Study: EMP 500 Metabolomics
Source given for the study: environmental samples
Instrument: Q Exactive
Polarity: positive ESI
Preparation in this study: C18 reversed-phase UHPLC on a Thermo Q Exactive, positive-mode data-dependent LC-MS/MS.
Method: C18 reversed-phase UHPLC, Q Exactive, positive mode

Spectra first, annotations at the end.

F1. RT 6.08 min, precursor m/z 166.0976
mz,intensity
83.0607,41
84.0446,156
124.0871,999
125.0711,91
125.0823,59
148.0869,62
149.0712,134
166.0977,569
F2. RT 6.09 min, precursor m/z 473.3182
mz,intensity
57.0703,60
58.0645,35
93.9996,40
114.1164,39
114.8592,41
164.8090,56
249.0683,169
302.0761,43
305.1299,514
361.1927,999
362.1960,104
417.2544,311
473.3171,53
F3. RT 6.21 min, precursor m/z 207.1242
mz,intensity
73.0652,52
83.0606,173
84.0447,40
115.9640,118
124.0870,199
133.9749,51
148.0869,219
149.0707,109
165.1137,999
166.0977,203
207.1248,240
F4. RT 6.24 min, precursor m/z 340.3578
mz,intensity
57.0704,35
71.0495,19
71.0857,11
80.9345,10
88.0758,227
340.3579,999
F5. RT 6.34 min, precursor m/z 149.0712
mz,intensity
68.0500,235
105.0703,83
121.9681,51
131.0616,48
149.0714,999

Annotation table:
F1 (166.0976): The ion is C8H12N3O+.
Peak formulas, by exact mass: 166.0977 = precursor | 149.0712 = C8H9N2O+ (loss of NH3) | 148.0869 = C8H10N3+ (loss of H2O) | 125.0711 = C6H9N2O+ (loss of C2H3N) | 124.0871 = C6H10N3+ (loss of C2H2O) | 84.0446 = C4H6NO+ (loss of C4H6N2) | 83.0607 = C4H7N2+ (loss of C4H5NO)
F2 (473.3182): Ion C29H46O3P+, likely [M+H]+ of C29H45O3P; structure open. Likely class: Benzene and substituted derivatives.
Peak formulas, by exact mass: 473.3171 = precursor | 417.2544 = C25H38O3P+ (loss of C4H8) | 361.1927 = C21H30O3P+ | 305.1299 = C17H22O3P+ | 249.0683 = C13H14O3P+ | 57.0703 = C4H9+
Possible structures for C29H45O3P [M+H]+ (probability): CC(C)(C)c1ccc(OP(C)(=O)Oc2ccc(C(C)(C)C)cc2C(C)(C)C)c(C(C)(C)C)c1 0.25 | bis(2,4-ditert-butylphenyl) methyl phosphite, COP(Oc1ccc(C(C)(C)C)cc1C(C)(C)C)Oc1ccc(C(C)(C)C)cc1C(C)(C)C 0.14 | Cc1cc(C(C)(C)C)c(OP(O)Oc2ccc(C(C)(C)C)cc2C(C)(C)C)c(C(C)(C)C)c1 0.11 | something else 0.50
F3 (207.1242): Ion C10H15N4O+, likely [M+H]+ of C10H14N4O; structure open.
Peak formulas, by exact mass: 207.1248 = precursor | 166.0977 = C8H12N3O+ (loss of C2H3N) | 165.1137 = C8H13N4+ (loss of C2H2O) | 149.0707 = C8H9N2O+ (loss of C2H6N2) | 148.0869 = C8H10N3+ (loss of C2H5NO) | 124.0870 = C6H10N3+ (loss of C4H5NO) | 84.0447 = C4H6NO+ | 83.0606 = C4H7N2+ | 73.0652 = C4H9O+
F4 (340.3578): Ion C22H46NO+, likely [M+H]+ of C22H45NO; structure open.
Peak formulas, by exact mass: 340.3579 = precursor | 88.0758 = C4H10NO+ | 71.0857 = C5H11+ | 71.0495 = C4H7O+ | 57.0704 = C4H9+
Possible structures for C22H45NO [M+H]+ (probability): N-octadecylbutanamide, CCCCCCCCCCCCCCCCCCNC(=O)CCC 0.47 | 2-methyl-N-octadecylpropanamide, CCCCCCCCCCCCCCCCCCNC(=O)C(C)C 0.04 | something else 0.49
F5 (149.0712): Ion C8H9N2O+, likely [M+H]+ of C8H8N2O; structure open.
Peak formulas, by exact mass: 149.0714 = precursor | 68.0500 = C4H6N+ (loss of C4H3NO)
Possible structures for C8H8N2O [M+H]+ (probability): 1-pyrrol-1-yl-2H-pyrrol-3-one, O=C1C=CN(n2cccc2)C1 0.21 | 4-oxo-4-(1H-pyrrol-3-yl)butanenitrile, N#CCCC(=O)c1cc[nH]c1 0.04 | 4-(pyrrol-1-ylmethyl)-1,2-oxazole, c1ccn(Cc2cnoc2)c1 0.03 | something else 0.72
